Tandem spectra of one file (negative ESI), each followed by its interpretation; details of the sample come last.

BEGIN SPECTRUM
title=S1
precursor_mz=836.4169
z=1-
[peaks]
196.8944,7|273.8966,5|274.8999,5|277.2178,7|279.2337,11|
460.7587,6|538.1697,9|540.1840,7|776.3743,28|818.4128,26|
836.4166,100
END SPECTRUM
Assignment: No confident match or formula. tR 11.7 min. Energy setting: 21.5.

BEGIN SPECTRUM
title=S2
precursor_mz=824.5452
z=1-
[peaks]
84.9497,6|277.2171,74 (C18H29O2-)|279.2328,54 (C18H31O2-)|764.5236,100 (C43H75NO8P- loss of C2H4O2)
END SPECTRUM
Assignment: Fragments are those of a phosphatidylcholine. Mass fits PC 18:2_18:3, C44H78NO8P, as [M+HCOO]-. tR 11.7 min. Energy setting: 21.5.

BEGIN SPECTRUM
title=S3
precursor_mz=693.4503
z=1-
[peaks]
77.0522,4|78.9575,36|96.9681,4|152.9948,65|277.2173,97 (C18H29O2-)|
279.2329,100 (C18H31O2-)|413.2099,97 (C21H34O6P-)|415.2255,95 (C21H36O6P-)|431.2206,34 (C21H36O7P-)|433.2358,33 (C21H38O7P-)|
693.4495,99 (C39H66O8P- (precursor))
END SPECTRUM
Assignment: [M-H]- of PA 18:2_18:3, C39H67O8P (rule-based lipid annotation). Double-bond positions are not determined. tR 11.7 min. Energy setting: 21.5.

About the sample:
Species: Solanum lycopersicum
MS platform: Thermo Q Exactive Plus Orbitrap
Study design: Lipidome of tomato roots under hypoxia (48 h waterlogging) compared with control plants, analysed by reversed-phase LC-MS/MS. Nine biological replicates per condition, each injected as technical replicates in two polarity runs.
Sample: material: roots; method: C30 reversed phase, negative mode; strain: Moneymaker; extract: isopropanol/chloroform/methanol lipid extraction; treatment: hypoxia (48 h waterlogging)
Title: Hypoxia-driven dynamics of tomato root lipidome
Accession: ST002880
